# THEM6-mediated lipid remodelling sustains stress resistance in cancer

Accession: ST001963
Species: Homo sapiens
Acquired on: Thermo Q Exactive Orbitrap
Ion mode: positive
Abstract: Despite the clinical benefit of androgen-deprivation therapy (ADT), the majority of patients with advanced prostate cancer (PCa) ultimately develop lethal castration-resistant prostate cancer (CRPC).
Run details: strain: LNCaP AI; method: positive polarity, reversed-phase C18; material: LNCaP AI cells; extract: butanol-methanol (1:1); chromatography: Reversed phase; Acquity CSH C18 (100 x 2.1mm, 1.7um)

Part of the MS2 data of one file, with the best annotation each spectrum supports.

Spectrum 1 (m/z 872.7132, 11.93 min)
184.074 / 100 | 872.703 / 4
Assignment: C50H99NO8P+; most likely C50H98NO8P as [M+H]+. No structure assigned. Likely class: Glycerophospholipids. Estimated probability 0.91.
Fragment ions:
m/z 184.074 C5H15NO4P+
m/z 872.703 C50H99NO8P+ precursor

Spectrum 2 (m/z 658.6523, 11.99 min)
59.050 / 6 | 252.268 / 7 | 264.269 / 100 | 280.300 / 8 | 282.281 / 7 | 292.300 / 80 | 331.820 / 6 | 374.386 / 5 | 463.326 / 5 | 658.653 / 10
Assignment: The ion is C44H84NO2+. Likely class: Sphingolipids. Estimated probability 1.00.
Fragment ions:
m/z 59.050 C3H7O+
m/z 264.269 C18H34N+
m/z 280.300 C19H38N+
m/z 292.300 C20H38N+
m/z 658.653 C44H84NO2+ precursor

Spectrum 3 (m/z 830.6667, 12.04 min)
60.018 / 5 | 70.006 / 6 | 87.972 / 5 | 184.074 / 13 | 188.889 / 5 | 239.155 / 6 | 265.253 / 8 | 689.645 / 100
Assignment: The ion is C47H93NO8P+. Likely class: Glycerophospholipids. Estimated probability 0.99.
Fragment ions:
m/z 184.074 C5H15NO4P+
m/z 265.253 C18H33O+
m/z 689.645 C45H85O4+

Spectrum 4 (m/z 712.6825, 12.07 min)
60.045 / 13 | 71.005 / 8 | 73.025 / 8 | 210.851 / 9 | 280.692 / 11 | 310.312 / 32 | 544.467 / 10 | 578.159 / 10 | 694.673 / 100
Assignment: C44H90NO5+; most likely C44H89NO5 as [M+H]+. No structure assigned. Likely class: Sphingolipids. Estimated probability 0.96.
Fragment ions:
m/z 60.045 C2H6NO+
m/z 310.312 C20H40NO+
m/z 694.673 C44H88NO4+ loss of H2O

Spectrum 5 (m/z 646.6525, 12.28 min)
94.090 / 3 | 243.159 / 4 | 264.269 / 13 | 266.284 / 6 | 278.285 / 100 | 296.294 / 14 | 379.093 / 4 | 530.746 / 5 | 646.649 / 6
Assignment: C43H84NO2+; most likely C43H85NO3 as [M+H-H2O]+. No structure assigned. Likely class: Sphingolipids. Estimated probability 0.98.
Fragment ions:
m/z 264.269 C18H34N+
m/z 266.284 C18H36N+
m/z 278.285 C19H36N+
m/z 646.649 C43H84NO2+ precursor

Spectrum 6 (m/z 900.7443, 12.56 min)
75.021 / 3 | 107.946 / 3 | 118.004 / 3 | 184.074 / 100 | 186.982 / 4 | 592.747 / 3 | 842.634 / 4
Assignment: PC 44:1, C52H102NO8P, [M+H]+; phosphatidylcholine by its class-specific fragments. Only the total of carbons and double bonds is known.
Fragment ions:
m/z 184.074 C5H15NO4P+

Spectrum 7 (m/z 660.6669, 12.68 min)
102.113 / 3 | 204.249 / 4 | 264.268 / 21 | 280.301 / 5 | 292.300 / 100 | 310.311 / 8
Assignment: The ion is C44H86NO2+. Likely class: Sphingolipids. Estimated probability 1.00.
Fragment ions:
m/z 264.268 C18H34N+
m/z 280.301 C19H38N+
m/z 292.300 C20H38N+
m/z 310.311 C20H40NO+

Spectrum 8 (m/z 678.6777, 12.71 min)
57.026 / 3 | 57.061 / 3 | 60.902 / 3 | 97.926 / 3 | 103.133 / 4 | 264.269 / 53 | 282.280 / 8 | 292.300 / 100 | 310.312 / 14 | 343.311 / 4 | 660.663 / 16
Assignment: Fragments are those of a ceramide. Mass fits Cer 44:1;O2, C44H87NO3, as [M+H]+.
Fragment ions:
m/z 264.269 C18H34N+
m/z 282.280 C18H36NO+
m/z 292.300 C20H38N+
m/z 310.312 C20H40NO+

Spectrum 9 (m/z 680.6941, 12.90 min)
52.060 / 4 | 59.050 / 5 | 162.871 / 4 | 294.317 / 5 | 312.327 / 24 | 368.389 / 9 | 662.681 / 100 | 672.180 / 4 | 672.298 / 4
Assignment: C44H90NO3+; most likely C44H89NO3 as [M+H]+. No structure assigned. Estimated probability 1.00.
Fragment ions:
m/z 59.050 C3H7O+
m/z 294.317 C20H40N+
m/z 312.327 C20H42NO+
m/z 368.389 C24H50NO+
m/z 662.681 C44H88NO2+ loss of H2O

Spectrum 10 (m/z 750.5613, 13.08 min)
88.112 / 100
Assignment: No annotation.

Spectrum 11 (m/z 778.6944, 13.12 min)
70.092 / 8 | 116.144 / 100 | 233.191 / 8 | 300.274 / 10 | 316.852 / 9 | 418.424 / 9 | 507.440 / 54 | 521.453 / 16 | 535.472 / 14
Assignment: The ion is C48H92NO6+. Likely class: Glycerolipids. Estimated probability 0.94.
Fragment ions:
m/z 233.191 C16H25O+
m/z 507.440 C32H59O4+
m/z 535.472 C34H63O4+

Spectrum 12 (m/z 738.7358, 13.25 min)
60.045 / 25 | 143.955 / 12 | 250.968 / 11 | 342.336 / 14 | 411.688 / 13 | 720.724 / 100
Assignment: C47H96NO4+; most likely C47H95NO4 as [M+H]+. No structure assigned. Estimated probability 0.97.
Fragment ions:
m/z 60.045 C2H6NO+
m/z 342.336 C21H44NO2+
m/z 720.724 C47H94NO3+ loss of H2O

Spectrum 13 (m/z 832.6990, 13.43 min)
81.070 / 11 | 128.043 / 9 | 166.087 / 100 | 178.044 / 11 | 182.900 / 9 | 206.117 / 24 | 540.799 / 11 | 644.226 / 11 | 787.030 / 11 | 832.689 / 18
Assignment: Unknown.

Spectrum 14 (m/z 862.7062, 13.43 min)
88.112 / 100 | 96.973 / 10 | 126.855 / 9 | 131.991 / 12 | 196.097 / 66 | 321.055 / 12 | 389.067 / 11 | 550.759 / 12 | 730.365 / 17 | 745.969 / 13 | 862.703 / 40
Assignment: Unknown.

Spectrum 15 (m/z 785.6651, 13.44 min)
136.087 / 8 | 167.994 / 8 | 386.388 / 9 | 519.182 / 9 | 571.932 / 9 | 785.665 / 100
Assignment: No annotation.

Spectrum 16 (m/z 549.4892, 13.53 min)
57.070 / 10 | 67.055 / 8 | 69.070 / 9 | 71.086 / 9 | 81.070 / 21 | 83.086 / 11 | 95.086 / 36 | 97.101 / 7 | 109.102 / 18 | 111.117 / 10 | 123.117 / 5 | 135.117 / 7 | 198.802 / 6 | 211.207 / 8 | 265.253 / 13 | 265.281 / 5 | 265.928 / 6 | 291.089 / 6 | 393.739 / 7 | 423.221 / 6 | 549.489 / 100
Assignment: C35H65O4+; most likely C35H66O5 as [M+H-H2O]+. No structure assigned. Likely class: Glycerolipids. Estimated probability 0.95.
Fragment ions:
m/z 57.070 C4H9+
m/z 67.055 C5H7+
m/z 69.070 C5H9+
m/z 71.086 C5H11+
m/z 81.070 C6H9+
m/z 83.086 C6H11+
m/z 95.086 C7H11+
m/z 97.101 C7H13+
m/z 109.102 C8H13+
m/z 111.117 C8H15+
m/z 123.117 C9H15+
m/z 135.117 C10H15+
m/z 211.207 C14H27O+
m/z 265.253 C18H33O+
m/z 549.489 C35H65O4+ precursor

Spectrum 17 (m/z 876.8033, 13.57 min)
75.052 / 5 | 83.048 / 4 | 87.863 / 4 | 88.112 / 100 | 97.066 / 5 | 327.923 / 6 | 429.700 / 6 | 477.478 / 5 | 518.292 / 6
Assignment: The ion is C55H106NO6+. Estimated probability 0.93.
Fragment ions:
m/z 97.066 C6H9O+

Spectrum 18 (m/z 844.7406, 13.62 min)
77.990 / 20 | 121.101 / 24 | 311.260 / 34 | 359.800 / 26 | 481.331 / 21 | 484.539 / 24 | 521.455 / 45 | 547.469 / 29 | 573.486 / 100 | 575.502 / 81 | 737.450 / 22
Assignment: triacylglycerol; TG 50:4; C53H94O6; [M+NH4]+.
Fragment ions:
m/z 121.101 C9H13+
m/z 311.260 C19H35O3+
m/z 575.502 C37H67O4+

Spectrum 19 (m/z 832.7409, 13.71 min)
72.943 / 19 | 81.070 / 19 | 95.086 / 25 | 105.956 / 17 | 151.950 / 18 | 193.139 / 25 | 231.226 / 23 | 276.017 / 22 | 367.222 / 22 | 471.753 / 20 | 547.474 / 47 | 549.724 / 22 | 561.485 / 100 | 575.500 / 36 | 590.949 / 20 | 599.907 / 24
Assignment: [M+NH4]+ of TG 49:3, C52H94O6 (rule-based lipid annotation).
Fragment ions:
m/z 81.070 C6H9+
m/z 95.086 C7H11+
m/z 547.474 C35H63O4+

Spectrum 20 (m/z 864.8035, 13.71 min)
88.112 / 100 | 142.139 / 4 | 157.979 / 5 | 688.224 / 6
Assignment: The ion is C54H106NO6+. Estimated probability 0.95.

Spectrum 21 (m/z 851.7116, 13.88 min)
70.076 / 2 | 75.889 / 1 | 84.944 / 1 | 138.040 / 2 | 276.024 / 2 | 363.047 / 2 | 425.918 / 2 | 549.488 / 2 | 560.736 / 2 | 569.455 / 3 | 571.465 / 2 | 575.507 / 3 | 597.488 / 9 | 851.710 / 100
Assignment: Tentative composition C53H96NaO6+.
Fragment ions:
m/z 575.507 C37H67O4+
m/z 851.710 C53H96NaO6+ precursor

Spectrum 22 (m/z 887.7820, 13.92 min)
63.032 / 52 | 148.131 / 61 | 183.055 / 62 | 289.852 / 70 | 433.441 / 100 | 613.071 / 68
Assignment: The ion is C55H103N2O6+. Another ion of the same compound would help confirm this. Estimated probability 0.94.
Fragment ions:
m/z 183.055 C11H7N2O+
m/z 433.441 C30H57O+
